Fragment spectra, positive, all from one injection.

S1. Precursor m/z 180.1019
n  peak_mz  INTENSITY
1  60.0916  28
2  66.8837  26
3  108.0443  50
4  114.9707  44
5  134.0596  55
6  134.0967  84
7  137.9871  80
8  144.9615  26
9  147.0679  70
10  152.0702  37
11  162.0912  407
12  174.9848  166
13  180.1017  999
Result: Ion C10H14NO2+, likely [M+H]+ of C10H13NO2; structure open. Confidence 0.93. tR 148 s.
Peaks:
m/z 180.1017 precursor
m/z 162.0912 C10H12NO+
m/z 152.0702 C8H10NO2+
m/z 147.0679 C9H9NO+•
m/z 134.0967 C9H12N+
m/z 134.0596 C8H8NO+
m/z 108.0443 C6H6NO+

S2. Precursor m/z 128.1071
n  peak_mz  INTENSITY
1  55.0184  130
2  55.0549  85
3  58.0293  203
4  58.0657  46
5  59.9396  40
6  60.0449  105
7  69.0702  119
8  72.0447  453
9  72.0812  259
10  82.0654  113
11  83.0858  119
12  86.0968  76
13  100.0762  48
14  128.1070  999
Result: Composition C7H14NO+; not identified further. Confidence 1.00. tR 136 s.
Peaks:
m/z 128.1070 precursor
m/z 100.0762 C5H10NO+
m/z 86.0968 C5H12N+
m/z 83.0858 C6H11+
m/z 82.0654 C5H8N+
m/z 72.0812 C4H10N+
m/z 72.0447 C3H6NO+
m/z 69.0702 C5H9+
m/z 60.0449 C2H6NO+
m/z 58.0657 C3H8N+
m/z 58.0293 C2H4NO+
m/z 55.0549 C4H7+
m/z 55.0184 C3H3O+

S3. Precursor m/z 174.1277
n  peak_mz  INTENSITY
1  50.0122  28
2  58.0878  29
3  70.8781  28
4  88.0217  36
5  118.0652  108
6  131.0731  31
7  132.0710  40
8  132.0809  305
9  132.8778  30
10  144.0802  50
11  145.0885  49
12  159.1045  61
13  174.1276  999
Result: Ion C12H16N+, likely [M+H]+ of C12H15N; structure open. Confidence 1.00. tR 137 s.
Ranked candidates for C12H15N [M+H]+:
0.21 2,2,4-Trimethyl-1,2-dihydroquinoline, CC1=CC(C)(C)Nc2ccccc21
0.79 not listed
Peaks:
m/z 174.1276 precursor
m/z 159.1045 C11H13N+•
m/z 145.0885 C10H11N+•
m/z 144.0802 C10H10N+
m/z 132.0809 C9H10N+
m/z 131.0731 C9H9N+•
m/z 118.0652 C8H8N+

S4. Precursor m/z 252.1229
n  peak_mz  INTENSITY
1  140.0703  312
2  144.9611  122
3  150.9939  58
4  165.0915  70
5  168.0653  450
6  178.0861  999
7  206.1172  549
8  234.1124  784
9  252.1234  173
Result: Composition C13H18NO4+; not identified further. Confidence 1.00. tR 167 s.
Peaks:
m/z 252.1234 precursor
m/z 234.1124 C13H16NO3+
m/z 206.1172 C12H16NO2+
m/z 178.0861 C10H12NO2+
m/z 168.0653 C8H10NO3+
m/z 165.0915 C10H13O2+
m/z 140.0703 C7H10NO2+

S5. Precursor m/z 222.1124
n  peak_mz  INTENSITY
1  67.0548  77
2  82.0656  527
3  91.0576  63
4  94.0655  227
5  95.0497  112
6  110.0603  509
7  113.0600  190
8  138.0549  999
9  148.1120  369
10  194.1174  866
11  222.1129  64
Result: Ion C12H16NO3+, likely [M+H]+ of C12H15NO3; structure open. Confidence 0.80. tR 185 s.
Ranked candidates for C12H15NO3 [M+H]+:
0.31 CCC(C)C1C(=O)OCc2ccc(C=O)n21
0.03 Cc1ccc(C=O)n1C1C(=O)OC(C)C1C (in silico)
0.66 not listed
Peaks:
m/z 222.1129 precursor
m/z 194.1174 C11H16NO2+
m/z 148.1120 C10H14N+
m/z 138.0549 C7H8NO2+
m/z 113.0600 C6H9O2+
m/z 110.0603 C6H8NO+
m/z 95.0497 C6H7O+
m/z 94.0655 C6H8N+
m/z 82.0656 C5H8N+
m/z 67.0548 C5H7+

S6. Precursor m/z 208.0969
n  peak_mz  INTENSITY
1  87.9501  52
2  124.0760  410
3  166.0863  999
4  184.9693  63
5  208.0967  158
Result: Ion C11H14NO3+, likely [M+H]+ of C11H13NO3; structure open. Confidence 0.91. tR 181 s.
Ranked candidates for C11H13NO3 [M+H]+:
0.08 2-(acetylamino)-4-methylphenyl acetate, CC(=O)Nc1cc(C)ccc1OC(C)=O
0.06 N-acetyl-N-(4-methoxyphenyl)acetamide, COc1ccc(N(C(C)=O)C(C)=O)cc1
0.05 N-(5-acetyl-2-methoxyphenyl)acetamide, COc1ccc(C(C)=O)cc1NC(C)=O
0.81 not listed
Peaks:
m/z 208.0967 precursor
m/z 166.0863 C9H12NO2+
m/z 124.0760 C7H10NO+

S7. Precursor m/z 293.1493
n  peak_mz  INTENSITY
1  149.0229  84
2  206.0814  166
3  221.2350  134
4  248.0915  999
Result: Ion C15H21N2O4+, likely [M+H]+ of C15H20N2O4; structure open. Confidence 0.97. tR 185 s.
Peaks:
m/z 248.0915 C13H14NO4+
m/z 206.0814 C11H12NO3+
m/z 149.0229 C8H5O3+

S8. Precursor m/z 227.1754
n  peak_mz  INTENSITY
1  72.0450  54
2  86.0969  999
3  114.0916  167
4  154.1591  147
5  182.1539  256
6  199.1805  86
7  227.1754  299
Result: Composition C12H23N2O2+; not identified further. Class: Carboxylic acids and derivatives. Confidence 1.00. tR 177 s.
Peaks:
m/z 227.1754 precursor
m/z 199.1805 C11H23N2O+
m/z 182.1539 C11H20NO+
m/z 154.1591 C10H20N+
m/z 114.0916 C6H12NO+
m/z 86.0969 C5H12N+
m/z 72.0450 C3H6NO+

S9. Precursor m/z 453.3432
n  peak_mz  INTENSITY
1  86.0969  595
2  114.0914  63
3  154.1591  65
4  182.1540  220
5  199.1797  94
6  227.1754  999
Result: Composition C24H45N4O4+; not identified further. Class: Carboxylic acids and derivatives. Confidence 0.99. tR 179 s.
Peaks:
m/z 227.1754 C12H23N2O2+
m/z 182.1540 C11H20NO+
m/z 154.1591 C10H20N+
m/z 114.0914 C6H12NO+
m/z 86.0969 C5H12N+

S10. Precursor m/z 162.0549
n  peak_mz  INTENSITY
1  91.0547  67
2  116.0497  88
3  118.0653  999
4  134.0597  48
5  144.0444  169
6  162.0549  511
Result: Level 2: Indole-3-carboxylic acid | C9H7NO2 | [M+H]+ | O=C(O)c1c[nH]c2ccccc12. tR 150 s.
Peaks:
m/z 162.0549 precursor
m/z 144.0444 C9H6NO+
m/z 134.0597 C8H8NO+
m/z 118.0653 C8H8N+
m/z 116.0497 C8H6N+
m/z 91.0547 C7H7+

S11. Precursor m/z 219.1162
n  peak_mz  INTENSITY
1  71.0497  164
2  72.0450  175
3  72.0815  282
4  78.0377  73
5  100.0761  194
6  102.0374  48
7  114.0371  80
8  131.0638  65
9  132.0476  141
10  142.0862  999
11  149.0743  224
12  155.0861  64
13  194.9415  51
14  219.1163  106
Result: Ion C9H19N2O2S+, likely [M+H]+ of C9H18N2O2S; structure open. Confidence 0.98. tR 168 s.
Ranked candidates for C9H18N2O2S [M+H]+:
0.16 CC(C)C(=O)NCCC(=O)NCCS (in silico)
0.08 N-[3-oxo-3-(2-sulfanylethylamino)propyl]butanamide, CCCC(=O)NCCC(=O)NCCS
0.76 not listed
Peaks:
m/z 219.1163 precursor
m/z 149.0743 C5H13N2OS+
m/z 142.0862 C7H12NO2+
m/z 132.0476 C5H10NOS+
m/z 131.0638 C5H11N2S+
m/z 114.0371 C5H8NS+
m/z 102.0374 C4H8NS+
m/z 100.0761 C5H10NO+
m/z 78.0377 C2H8NS+
m/z 72.0815 C4H10N+
m/z 72.0450 C3H6NO+
m/z 71.0497 C4H7O+

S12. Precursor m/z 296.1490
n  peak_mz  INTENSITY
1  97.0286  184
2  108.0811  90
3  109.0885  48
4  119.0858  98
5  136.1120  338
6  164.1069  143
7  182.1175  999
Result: Composition C15H22NO5+; not identified further. Confidence 0.99. tR 149 s.
Peaks:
m/z 182.1175 C10H16NO2+
m/z 164.1069 C10H14NO+
m/z 136.1120 C9H14N+
m/z 119.0858 C9H11+
m/z 108.0811 C7H10N+
m/z 97.0286 C5H5O2+

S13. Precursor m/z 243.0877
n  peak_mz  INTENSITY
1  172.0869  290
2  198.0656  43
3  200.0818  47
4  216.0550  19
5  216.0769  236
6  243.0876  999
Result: lumichrome, Cc1cc2nc3[nH]c(=O)[nH]c(=O)c3nc2cc1C; C12H10N4O2, [M+H]+. No standard was run. Confidence 0.94. tR 162 s.
Ranked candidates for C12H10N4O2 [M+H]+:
0.94 lumichrome, Cc1cc2nc3[nH]c(=O)[nH]c(=O)c3nc2cc1C
0.06 not listed
Peaks:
m/z 243.0876 precursor
m/z 216.0769 C11H10N3O2+
m/z 200.0818 C11H10N3O+
m/z 198.0656 C11H8N3O+
m/z 172.0869 C10H10N3+

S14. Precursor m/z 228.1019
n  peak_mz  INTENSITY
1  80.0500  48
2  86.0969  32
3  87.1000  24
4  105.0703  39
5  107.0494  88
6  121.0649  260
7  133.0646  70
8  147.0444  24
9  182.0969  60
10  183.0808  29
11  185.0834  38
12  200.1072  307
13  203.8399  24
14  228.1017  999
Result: Composition C14H14NO2+; not identified further. Confidence 0.99. tR 170 s.
Peaks:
m/z 228.1017 precursor
m/z 200.1072 C13H14NO+
m/z 185.0834 C12H11NO+•
m/z 183.0808 C13H11O+
m/z 182.0969 C13H12N+
m/z 147.0444 C9H7O2+
m/z 133.0646 C9H9O+
m/z 121.0649 C8H9O+
m/z 107.0494 C7H7O+
m/z 105.0703 C8H9+
m/z 80.0500 C5H6N+

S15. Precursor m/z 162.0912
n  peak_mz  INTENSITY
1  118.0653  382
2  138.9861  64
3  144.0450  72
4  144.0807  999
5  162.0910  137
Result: Ion C10H12NO+, likely [M+H]+ of C10H11NO; structure open. Confidence 0.96. tR 153 s.
Peaks:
m/z 162.0910 precursor
m/z 144.0807 C10H10N+
m/z 118.0653 C8H8N+

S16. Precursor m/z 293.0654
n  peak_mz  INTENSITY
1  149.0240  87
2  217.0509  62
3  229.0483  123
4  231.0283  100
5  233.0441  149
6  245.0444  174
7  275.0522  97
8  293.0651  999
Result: Ion C14H13O7+, likely [M+H]+ of C14H12O7; structure open. Confidence 0.95. tR 148 s.
Peaks:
m/z 293.0651 precursor
m/z 245.0444 C13H9O5+
m/z 233.0441 C12H9O5+
m/z 231.0283 C12H7O5+
m/z 149.0240 C8H5O3+

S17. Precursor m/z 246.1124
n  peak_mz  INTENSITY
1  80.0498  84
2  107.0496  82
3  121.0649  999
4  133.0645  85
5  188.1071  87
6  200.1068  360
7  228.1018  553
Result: Composition C14H16NO3+; not identified further. Confidence 1.00. tR 170 s.
Peaks:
m/z 228.1018 C14H14NO2+
m/z 200.1068 C13H14NO+
m/z 188.1071 C12H14NO+
m/z 133.0645 C9H9O+
m/z 121.0649 C8H9O+
m/z 107.0496 C7H7O+
m/z 80.0498 C5H6N+

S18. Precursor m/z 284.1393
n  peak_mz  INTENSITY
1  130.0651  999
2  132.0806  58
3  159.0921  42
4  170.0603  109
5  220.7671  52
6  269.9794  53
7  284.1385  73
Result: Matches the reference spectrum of cyclo(L-Trp-L-Pro). Formula C16H17N3O2, ion [M+H]+, structure O=C1NC(Cc2c[nH]c3ccccc23)C(=O)N2CCCC12. tR 155 s.
Peaks:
m/z 284.1385 precursor
m/z 170.0603 C11H8NO+
m/z 159.0921 C10H11N2+ tryptophan immonium
m/z 132.0806 C9H10N+ from *Cc1c[nH]c2ccccc12
m/z 130.0651 C9H8N+ indolylmethyl (quinolinium)

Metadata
Listed for the study as a whole: Botrytis cinerea, Bacillus subtilis
Mass spectrometer: Q Exactive HF
Study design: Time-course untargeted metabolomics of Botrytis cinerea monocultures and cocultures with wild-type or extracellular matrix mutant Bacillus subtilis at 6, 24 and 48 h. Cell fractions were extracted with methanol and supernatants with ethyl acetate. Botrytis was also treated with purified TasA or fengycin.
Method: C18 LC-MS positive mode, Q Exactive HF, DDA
Data set: Botrytis-Bacillus - Interaction
MassIVE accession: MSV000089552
